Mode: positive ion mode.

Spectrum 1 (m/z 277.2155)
[277.2157,100] C18H29O2+ precursor / [93.0698,42] C7H9+ / [107.0854,36] C8H11+ / [135.1167,30] C10H15+ / [81.0700,28] C6H9+ / [121.1010,27] C9H13+ / [79.0543,24] C6H7+ / [67.0545,22] C5H7+ / [95.0854,20] C7H11+ / [149.1324,20] C11H17+ / [133.1010,16] C10H13+ / [119.0854,15] C9H11+ / [109.1011,14] C8H13+ / [147.1165,13] C11H15+ / [105.0697,13] C8H9+ / [69.0701,12] C5H9+ / [161.1325,12] C12H17+ / [83.0855,11] C6H11+ / [259.2053,11] C18H27O+ / [55.0547,10] C4H7+ / [71.0858,9] C5H11+ / [91.0540,9] C7H7+
Which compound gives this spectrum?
The ion is C18H29O2+. RT = 4.4 min

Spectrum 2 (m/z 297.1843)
[297.1841,100] C20H25O2+ precursor / [145.1010,54] C11H13+ / [251.1791,27] C19H23+ / [195.1165,20] C15H15+ / [236.1556,17] C18H20+• / [282.1607,15] C19H22O2+• / [209.1322,9] C16H17+ / [131.0853,7] C10H11+ / [211.1479,6] C16H19+ / [237.1630,6] C18H21+ / [157.1011,6] C12H13+ / [93.0698,5] C7H9+ / [169.1010,5] C13H13+ / [107.0854,4] C8H11+ / [183.1169,4] C14H15+ / [119.0855,4] C9H11+ / [181.1010,4] C14H13+ / [95.0853,3] C7H11+ / [133.1012,3] C10H13+ / [171.1163,2] C13H15+ / [146.1042,2] / [223.1482,2]
Identity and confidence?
The ion is C20H25O2+. Class: Prenol lipids. RT = 4.6 min

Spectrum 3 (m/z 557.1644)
[193.0128,100] C9H5O5+ / [69.0700,30] C5H9+ / [279.0860,20] C14H15O6+ / [105.0907,7] C5H13O2+ / [177.0542,6] C10H9O3+ / [87.0804,6] C5H11O+ / [365.1609,5] / [211.0232,5] C9H7O6+ / [107.0856,4] C8H11+ / [217.2458,4]
Annotation?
C28H29O12+ fits the precursor and fragments; [M+H]+ of C28H28O12. Structure not assigned. RT = 4.5 min

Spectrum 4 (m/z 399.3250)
[399.3255,100] C27H43O2+ precursor / [381.3147,93] C27H41O+ / [109.1011,51] C8H13+ / [95.0855,43] C7H11+ / [81.0699,34] C6H9+ / [159.1167,32] C12H15+ / [107.0854,31] C8H11+ / [145.1009,30] C11H13+ / [213.1637,29] C16H21+ / [133.1009,24] C10H13+ / [317.2095,24] / [93.0699,22] C7H9+ / [199.1477,21] C15H19+ / [121.1010,20] C9H13+ / [147.1167,19] C11H15+ / [130.0496,19] / [255.2096,19] C19H27+ / [173.1317,18] C13H17+ / [105.0699,17] C8H9+ / [241.1945,16] C18H25+ / [161.1324,16] C12H17+ / [119.0854,15] C9H11+
Annotation?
The ion is C27H43O2+. RT = 4.4 min

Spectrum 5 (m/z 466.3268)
[466.3271,100] C25H44N3O5+ precursor / [110.0711,80] C5H8N3+ / [420.3227,18] C24H42N3O3+ / [156.0764,17] C6H10N3O2+ / [81.0701,8] C6H9+ / [112.0867,7] C5H10N3+ / [297.1223,7] / [107.0860,7] C8H11+ / [95.0855,6] C7H11+ / [95.0606,6] C5H7N2+ / [109.1012,5] C8H13+ / [83.0602,5] C4H7N2+ / [99.0805,4] C6H11O+ / [77.0460,4] / [273.8180,4] / [78.9302,4]
Annotation?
The ion is C25H44N3O5+. RT = 4.5 min

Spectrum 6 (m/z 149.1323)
[149.1324,100] C11H17+ precursor / [93.0698,50] C7H9+ / [107.0854,42] C8H11+ / [81.0699,41] C6H9+ / [121.1010,22] C9H13+ / [79.0543,17] C6H7+ / [67.0545,14] C5H7+ / [69.0701,8] C5H9+ / [91.0540,5] C7H7+ / [95.0852,5] C7H11+ / [121.0645,3] / [105.0697,3] C8H9+ / [121.0282,3] / [83.0855,3] C6H11+ / [55.0546,3] C4H7+ / [94.0731,2]
Which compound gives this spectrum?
The ion is C11H17+. RT = 4.4 min

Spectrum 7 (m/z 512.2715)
[512.2709,100] C26H39N3NaO6+ precursor / [415.2194,27] C21H32N2NaO5+ / [302.1346,18] C12H20N3O6+ / [256.1301,11] / [369.2149,9] C20H30N2NaO3+ / [138.0531,9] C5H9NNaO2+ / [247.8119,6] / [189.0520,5] C9H10NaO3+ / [390.3313,5] / [86.0959,5] C5H12N+ / [63.9908,5] / [164.9894,5] / [202.9689,5] / [235.2913,5]
Identity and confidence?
C26H39N3NaO6+; most likely C26H39N3O6 as [M+Na]+. No structure assigned. RT = 4.5 min

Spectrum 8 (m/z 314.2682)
[60.0448,100] C2H6NO+ / [297.1842,75] / [314.2680,55] C18H36NO3+ precursor / [269.1895,36] / [251.1794,28] / [296.2578,20] C18H34NO2+ / [72.0447,17] C3H6NO+ / [95.0854,16] C7H11+ / [211.1479,16] / [81.0699,13] C6H9+ / [67.0546,12] C5H7+ / [195.1164,12] / [278.2477,11] C18H32NO+ / [157.1012,10] C12H13+ / [93.0697,9] C7H9+ / [85.0284,9] C4H5O2+ / [155.0857,8] / [121.1013,7] C9H13+ / [131.0855,6] C10H11+ / [69.0701,6] C5H9+ / [109.1012,6] C8H13+ / [145.1011,6] C11H13+
Best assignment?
The ion is C18H36NO3+. RT = 4.6 min.
Ranked candidates for C18H35NO3 [M+H]+: 12-[5-hydroxy-6-(hydroxymethyl)piperidin-2-yl]dodecan-2-one, CC(=O)CCCCCCCCCCC1CCC(O)C(CO)N1 0.14 | Prosopinine, CCC(=O)CCCCCCCCCC1CCC(O)C(CO)N1 0.09 | 12-[5-hydroxy-6-(hydroxymethyl)piperidin-2-yl]dodecan-6-one, CCCCCC(=O)CCCCCCC1CCC(O)C(CO)N1 0.04 | not listed 0.73

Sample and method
Source: Mus musculus
MS platform: Q Exactive
Method: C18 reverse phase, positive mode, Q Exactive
Latitude and longitude as deposited: 42.06 N, 87.67 W
Treatment: MV
Strain: C57BL/6N
Material: stool
Extract: methanol-water (1:1)
Time: surgery
Sleep: ad libitum
Dataset: ONR Primary - Stool
